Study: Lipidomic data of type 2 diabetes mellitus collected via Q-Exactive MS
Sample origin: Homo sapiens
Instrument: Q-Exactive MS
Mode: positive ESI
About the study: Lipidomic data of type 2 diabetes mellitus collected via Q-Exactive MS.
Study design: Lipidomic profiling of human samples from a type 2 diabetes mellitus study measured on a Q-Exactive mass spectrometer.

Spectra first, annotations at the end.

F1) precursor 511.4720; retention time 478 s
57.0707;599 C4H9+
60.0815;68
71.0862;797 C5H11+
81.0704;47 C6H9+
83.0496;46 C5H7O+
83.0861;126 C6H11+
85.0289;1000 C4H5O2+
85.1017;492 C6H13+
86.0322;49
89.0601;73
92.0209;155
95.0857;57 C7H11+
97.1017;70 C7H13+
99.1171;51 C7H15+
100.1126;48
101.0602;310 C5H9O2+
111.0443;324 C6H7O2+
129.0546;357 C6H9O3+
133.0853;52
147.0653;156 C6H11O4+
163.1484;41 C12H19+
311.2579;227
469.3285;689
470.3317;774
F2) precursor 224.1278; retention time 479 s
58.0659;110 C3H8N+
60.0814;57 C3H10N+
79.0549;104 C6H7+
81.0703;28 C6H9+
91.0544;66 C7H7+
92.0201;27
93.0703;423 C7H9+
98.9845;56
119.0491;28 C8H7O+
121.0648;225 C8H9O+
163.1478;19
165.0544;429 C9H9O3+ (loss of C3H9N)
224.1277;1000 C12H18NO3+ (precursor)
F3) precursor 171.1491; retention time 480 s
55.0549;40 C4H7+
70.0659;59 C4H8N+
72.0451;530 C3H6NO+ (loss of C6H13N)
83.0861;140 C6H11+ (loss of C3H8N2O)
89.0714;700 C3H9N2O+ (loss of C6H10)
110.0966;29 C7H12N+ (loss of C2H7NO)
111.0919;104 C6H11N2+ (loss of C3H8O)
112.1121;41 C7H14N+ (loss of C2H5NO)
148.9770;31
171.1489;1000 C9H19N2O+ (precursor)
F4) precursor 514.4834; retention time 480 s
57.0000;55
57.0707;652 C4H9+
59.0611;78
60.0814;112
69.0703;94 C5H9+
71.0862;1000 C5H11+
85.1016;671 C6H13+
95.0856;91 C7H11+
99.1166;71 C7H15+
101.0600;440 C5H9O2+
111.0442;494 C6H7O2+
129.0545;478 C6H9O3+
144.9122;72
147.0651;85 C6H11O4+
185.0715;154
217.0976;178
241.7768;81
279.1520;77
297.2426;163
311.2574;128
497.4577;259 C31H61O4+ (loss of NH3)
F5) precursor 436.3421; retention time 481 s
57.0708;115 C4H9+
71.0863;172 C5H11+
92.0226;55
149.0233;1000 C8H5O3+
167.0338;185 C8H7O4+
279.1582;74
F6) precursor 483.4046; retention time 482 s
55.0550;97 C4H7+
57.0707;210 C4H9+
67.0548;127 C5H7+
69.0706;230 C5H9+
71.0862;305 C5H11+
81.0704;247 C6H9+
83.0861;203 C6H11+
85.0290;1000 C4H5O2+
85.1018;169 C6H13+
91.0547;56 C7H7+
92.0218;42
93.0703;110 C7H9+
95.0860;206 C7H11+
97.1017;186 C7H13+
101.0602;95 C5H9O2+
105.0700;48 C8H9+
109.1016;185 C8H13+
111.0444;52 C6H7O2+
111.1171;106 C8H15+
117.0549;485 C5H9O3+
119.0858;44 C9H11+
121.1014;103 C9H13+
123.1168;56 C9H15+
129.0546;108 C6H9O3+
133.1011;108 C10H13+
135.1165;57 C10H15+
147.1166;53 C11H15+
149.1324;94 C11H17+
263.2365;43
291.2323;50
397.3479;51 C28H45O+ (loss of CH10O4)
415.3571;457 C28H47O2+ (loss of CH8O3)
433.3665;352
441.2956;47
447.3810;50
483.4052;52 C29H55O5+ (precursor)
F7) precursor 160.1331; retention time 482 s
58.0658;59 C3H8N+
72.0450;193 C3H6NO+ (loss of C5H12O)
84.0813;1000 C5H10N+ (loss of C3H8O2)
92.0245;41
98.9846;64
142.1225;932 C8H16NO+ (loss of H2O)
143.0817;48
143.1260;58
160.1331;48 C8H18NO2+ (precursor)
F8) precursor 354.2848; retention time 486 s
57.0707;44 C4H9+
59.0499;233 C3H7O+
60.0452;59
87.0446;121 C4H7O2+
103.0757;1000 C5H11O2+
119.0704;45 C5H11O3+
175.1327;65 C9H19O3+
312.3257;281
313.3299;103

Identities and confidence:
F1 (511.4720): Ion formula C32H63O4+; adduct and structure open. Class: Fatty Acyls.
F2 (224.1278): Ion formula C12H18NO3+; adduct and structure open.
Possible structures for C12H18NO3 [M]+ (probability): tyrosine betaine, C[N+](C)(C)C(Cc1ccc(O)cc1)C(=O)O: 10% | C[N+](C)(C)CC(OC(=O)O)c1ccccc1 (in silico): 5% | not listed: 85%
F3 (171.1491): C9H19N2O+; most likely C9H18N2O as [M+H]+. No structure assigned.
Possible structures for C9H18N2O [M+H]+ (probability): 3-Cyclohexyl-1,1-dimethylurea, CN(C)C(=O)NC1CCCCC1: 28% | not listed: 72%
F4 (514.4834): C31H64NO4+; most likely C31H60O4 as [M+NH4]+. No structure assigned. Class: Fatty Acyls.
Possible structures for C31H60O4 [M+NH4]+ (probability): 1-O-dodecyl 6-O-tridecyl hexanedioate, CCCCCCCCCCCCCOC(=O)CCCCC(=O)OCCCCCCCCCCCC: 11% | CC(C)CCCCCCCCCCOC(=O)CCCCC(=O)OCCCCCCCCCC(C)C (in silico): 4% | not listed: 85%
F5 (436.3421): C26H46NO4+; most likely C26H42O4 as [M+NH4]+. No structure assigned. Class: Benzene and substituted derivatives.
Possible structures for C26H42O4 [M+NH4]+ (probability): Dinonyl phthalate, CCCCCCCCCOC(=O)c1ccccc1C(=O)OCCCCCCCCC: 11% | Octyl decyl phthalate, CCCCCCCCCCOC(=O)c1ccccc1C(=O)OCCCCCCCC: 5% | 1-O-heptyl 2-O-undecyl benzene-1,2-dicarboxylate, CCCCCCCCCCCOC(=O)c1ccccc1C(=O)OCCCCCCC: 4% | bis(2-ethylheptyl) benzene-1,2-dicarboxylate, CCCCCC(CC)COC(=O)c1ccccc1C(=O)OCC(CC)CCCCC: 3% | not listed: 77%
F6 (483.4046): Best formula C29H54O5 as [M+H]+; not identified further.
F7 (160.1331): Ion formula C8H18NO2+; adduct and structure open.
F8 (354.2848): C17H40NO6+; most likely C17H36O6 as [M+NH4]+. No structure assigned. Class: Organooxygen compounds.
Possible structures for C17H36O6 [M+NH4]+ (probability): CCCCOCCOCCOCOCCOCCOCCCC: 41% | not listed: 59%
